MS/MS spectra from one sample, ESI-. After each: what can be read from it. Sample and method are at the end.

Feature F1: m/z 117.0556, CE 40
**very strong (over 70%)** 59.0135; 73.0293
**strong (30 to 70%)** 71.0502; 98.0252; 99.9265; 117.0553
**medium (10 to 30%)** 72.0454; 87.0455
Ion formula C5H9O3-; adduct and structure open. RT = 443 s.
Annotated peaks: m/z 59.0135 C2H3O2- | m/z 71.0502 C4H7O- | m/z 73.0293 C3H5O2- | m/z 87.0455 C4H7O2- | m/z 117.0553 precursor

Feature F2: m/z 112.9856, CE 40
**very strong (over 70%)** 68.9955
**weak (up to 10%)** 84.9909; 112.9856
Ion formula C2F3O2-; adduct and structure open. Possibly formed in the source. RT = 473 s.
Annotated peaks: m/z 68.9955 CF3- | m/z 84.9909 CF3O- | m/z 112.9856 precursor

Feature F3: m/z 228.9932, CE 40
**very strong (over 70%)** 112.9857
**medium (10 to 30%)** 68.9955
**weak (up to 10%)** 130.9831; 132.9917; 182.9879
Ion formula C4H3F6O4-; adduct and structure open. Likely class: Organooxygen compounds. RT = 429 s.
Annotated peaks: m/z 68.9955 CF3- | m/z 112.9857 C2F3O2- | m/z 182.9879 C3HF6O2-

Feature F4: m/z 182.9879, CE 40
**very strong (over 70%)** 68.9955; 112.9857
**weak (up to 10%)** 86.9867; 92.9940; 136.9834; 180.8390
Ion formula C3HF6O2-; adduct and structure open. RT = 471 s.
Annotated peaks: m/z 68.9955 CF3- | m/z 112.9857 C2F3O2-

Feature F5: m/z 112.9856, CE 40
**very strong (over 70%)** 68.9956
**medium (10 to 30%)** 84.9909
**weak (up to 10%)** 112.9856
Ion formula C2F3O2-; adduct and structure open. Possibly formed in the source. RT = 420 s.
Annotated peaks: m/z 68.9956 CF3- | m/z 84.9909 CF3O- | m/z 112.9856 precursor

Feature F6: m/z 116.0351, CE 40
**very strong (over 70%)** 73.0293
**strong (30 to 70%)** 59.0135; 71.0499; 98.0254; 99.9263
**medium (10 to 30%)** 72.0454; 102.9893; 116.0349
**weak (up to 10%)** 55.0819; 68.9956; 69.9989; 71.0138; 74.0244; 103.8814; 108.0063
Ion formula C4H6NO3-; adduct and structure open. RT = 461 s.
Annotated peaks: m/z 59.0135 C2H3O2- | m/z 71.0138 C3H3O2- | m/z 72.0454 C3H6NO- | m/z 73.0293 C3H5O2- | m/z 74.0244 C2H4NO2- | m/z 98.0254 C4H4NO2- | m/z 116.0349 precursor

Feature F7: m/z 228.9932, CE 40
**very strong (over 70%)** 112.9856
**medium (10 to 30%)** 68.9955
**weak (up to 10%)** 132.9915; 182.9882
Ion formula C4H3F6O4-; adduct and structure open. Likely class: Organooxygen compounds. RT = 408 s.
Annotated peaks: m/z 68.9955 CF3- | m/z 112.9856 C2F3O2- | m/z 182.9882 C3HF6O2-

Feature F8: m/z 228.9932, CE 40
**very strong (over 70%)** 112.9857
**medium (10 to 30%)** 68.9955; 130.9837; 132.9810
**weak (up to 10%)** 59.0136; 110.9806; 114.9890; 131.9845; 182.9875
Ion formula C4H3F6O4-; adduct and structure open. RT = 474 s.
Annotated peaks: m/z 59.0136 C2H3O2- | m/z 68.9955 CF3- | m/z 112.9857 C2F3O2-

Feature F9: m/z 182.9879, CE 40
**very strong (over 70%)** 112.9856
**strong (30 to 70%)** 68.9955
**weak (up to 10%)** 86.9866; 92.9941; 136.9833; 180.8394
Ion formula C3HF6O2-; adduct and structure open. RT = 449 s.
Annotated peaks: m/z 68.9955 CF3- | m/z 112.9856 C2F3O2-

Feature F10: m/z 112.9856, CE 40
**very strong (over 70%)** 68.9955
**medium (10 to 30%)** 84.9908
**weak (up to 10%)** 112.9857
Ion formula C2F3O2-; adduct and structure open. Possibly formed in the source. RT = 462 s.
Annotated peaks: m/z 68.9955 CF3- | m/z 84.9908 CF3O- | m/z 112.9857 precursor

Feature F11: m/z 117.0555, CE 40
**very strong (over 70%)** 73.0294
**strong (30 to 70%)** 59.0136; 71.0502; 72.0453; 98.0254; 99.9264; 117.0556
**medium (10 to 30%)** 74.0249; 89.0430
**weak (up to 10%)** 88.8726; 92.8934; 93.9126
Ion formula C5H9O3-; adduct and structure open. RT = 467 s.
Annotated peaks: m/z 59.0136 C2H3O2- | m/z 71.0502 C4H7O- | m/z 73.0294 C3H5O2- | m/z 117.0556 precursor

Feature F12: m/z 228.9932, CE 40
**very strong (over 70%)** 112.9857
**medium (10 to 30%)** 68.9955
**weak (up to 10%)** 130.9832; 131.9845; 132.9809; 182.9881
Ion formula C4H3F6O4-; adduct and structure open. RT = 440 s.
Annotated peaks: m/z 68.9955 CF3- | m/z 112.9857 C2F3O2- | m/z 182.9881 C3HF6O2-

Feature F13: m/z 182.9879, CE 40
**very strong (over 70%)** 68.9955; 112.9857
Ion formula C3HF6O2-; adduct and structure open. RT = 417 s.
Annotated peaks: m/z 68.9955 CF3- | m/z 112.9857 C2F3O2-

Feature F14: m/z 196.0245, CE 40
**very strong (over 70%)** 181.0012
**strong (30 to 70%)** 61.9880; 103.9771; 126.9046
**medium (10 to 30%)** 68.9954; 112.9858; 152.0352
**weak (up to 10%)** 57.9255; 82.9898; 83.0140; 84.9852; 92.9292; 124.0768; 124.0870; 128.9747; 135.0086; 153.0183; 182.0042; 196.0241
Ion formula C8H6NO5-; adduct and structure open. RT = 456 s.
Annotated peaks: m/z 83.0140 C4H3O2- | m/z 152.0352 C7H6NO3- | m/z 153.0183 C7H5O4- | m/z 196.0241 precursor

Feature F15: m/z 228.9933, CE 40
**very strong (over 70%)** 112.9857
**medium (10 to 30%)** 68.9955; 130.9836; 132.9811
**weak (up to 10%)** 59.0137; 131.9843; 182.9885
Ion formula C4H3F6O4-; adduct and structure open. RT = 462 s.
Annotated peaks: m/z 68.9955 CF3- | m/z 112.9857 C2F3O2- | m/z 182.9885 C3HF6O2-

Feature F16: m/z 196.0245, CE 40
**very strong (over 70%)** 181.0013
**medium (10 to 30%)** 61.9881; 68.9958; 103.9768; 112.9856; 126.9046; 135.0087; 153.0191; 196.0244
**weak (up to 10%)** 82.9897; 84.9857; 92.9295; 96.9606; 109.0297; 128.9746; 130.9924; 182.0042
Ion formula C8H6NO5-; adduct and structure open. RT = 433 s.
Annotated peaks: m/z 153.0191 C7H5O4- | m/z 196.0244 precursor

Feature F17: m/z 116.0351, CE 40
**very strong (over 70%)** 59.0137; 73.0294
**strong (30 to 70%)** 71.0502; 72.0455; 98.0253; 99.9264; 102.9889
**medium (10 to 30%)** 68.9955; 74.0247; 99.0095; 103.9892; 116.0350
Ion formula C4H6NO3-; adduct and structure open. RT = 473 s.
Annotated peaks: m/z 59.0137 C2H3O2- | m/z 72.0455 C3H6NO- | m/z 73.0294 C3H5O2- | m/z 74.0247 C2H4NO2- | m/z 98.0253 C4H4NO2- | m/z 99.0095 C4H3O3- | m/z 116.0350 precursor

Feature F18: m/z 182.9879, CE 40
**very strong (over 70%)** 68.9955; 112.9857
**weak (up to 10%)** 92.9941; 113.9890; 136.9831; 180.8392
Ion formula C3HF6O2-; adduct and structure open. RT = 438 s.
Annotated peaks: m/z 68.9955 CF3- | m/z 112.9857 C2F3O2-

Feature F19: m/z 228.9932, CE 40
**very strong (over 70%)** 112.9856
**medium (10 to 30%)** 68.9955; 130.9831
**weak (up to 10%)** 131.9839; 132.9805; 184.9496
Ion formula C4H3F6O4-; adduct and structure open. RT = 451 s.
Annotated peaks: m/z 68.9955 CF3- | m/z 112.9856 C2F3O2-

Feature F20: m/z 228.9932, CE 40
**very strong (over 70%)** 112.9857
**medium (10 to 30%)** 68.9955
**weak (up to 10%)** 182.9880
Ion formula C4H3F6O4-; adduct and structure open. Likely class: Organooxygen compounds. RT = 418 s.
Annotated peaks: m/z 68.9955 CF3- | m/z 112.9857 C2F3O2- | m/z 182.9880 C3HF6O2-

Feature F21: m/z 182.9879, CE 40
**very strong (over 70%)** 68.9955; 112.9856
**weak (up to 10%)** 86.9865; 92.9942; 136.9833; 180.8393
Ion formula C3HF6O2-; adduct and structure open. RT = 460 s.
Annotated peaks: m/z 68.9955 CF3- | m/z 112.9856 C2F3O2-

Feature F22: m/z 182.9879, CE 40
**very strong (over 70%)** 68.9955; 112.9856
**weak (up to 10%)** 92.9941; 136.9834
Ion formula C3HF6O2-; adduct and structure open. RT = 428 s.
Annotated peaks: m/z 68.9955 CF3- | m/z 112.9856 C2F3O2-

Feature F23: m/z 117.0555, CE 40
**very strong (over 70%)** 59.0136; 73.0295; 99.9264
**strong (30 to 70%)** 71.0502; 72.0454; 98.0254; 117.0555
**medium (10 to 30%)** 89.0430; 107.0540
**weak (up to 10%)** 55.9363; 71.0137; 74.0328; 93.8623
Ion formula C5H9O3-; adduct and structure open. RT = 419 s.
Annotated peaks: m/z 59.0136 C2H3O2- | m/z 71.0137 C3H3O2- | m/z 71.0502 C4H7O- | m/z 73.0295 C3H5O2- | m/z 117.0555 precursor

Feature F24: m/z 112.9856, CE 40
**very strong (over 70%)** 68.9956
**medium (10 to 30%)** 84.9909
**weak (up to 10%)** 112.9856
Ion formula C2F3O2-; adduct and structure open. Possibly formed in the source. RT = 430 s.
Annotated peaks: m/z 68.9956 CF3- | m/z 84.9909 CF3O- | m/z 112.9856 precursor

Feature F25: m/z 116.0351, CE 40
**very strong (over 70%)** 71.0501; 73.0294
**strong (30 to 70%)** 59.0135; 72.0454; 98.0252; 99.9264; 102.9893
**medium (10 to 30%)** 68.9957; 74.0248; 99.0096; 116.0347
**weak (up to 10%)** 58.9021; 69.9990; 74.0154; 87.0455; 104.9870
Ion formula C4H6NO3-; adduct and structure open. RT = 437 s.
Annotated peaks: m/z 59.0135 C2H3O2- | m/z 72.0454 C3H6NO- | m/z 73.0294 C3H5O2- | m/z 74.0248 C2H4NO2- | m/z 98.0252 C4H4NO2- | m/z 99.0096 C4H3O3- | m/z 116.0347 precursor

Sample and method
Sample origin: Caenorhabditis elegans
Preparation in this study: Pooled samples resuspended in 120 uL water; HSS T3 UPLC, water/acetonitrile with 0.1% formic acid gradient; Q Exactive Orbitrap, positive and negative, 70-1000 m/z, data-dependent MS/MS.
This injection: fraction: 4.5-5 min; method: negative mode; treatment: heat shock; fractionation: fraction 4.5-5 min
Project: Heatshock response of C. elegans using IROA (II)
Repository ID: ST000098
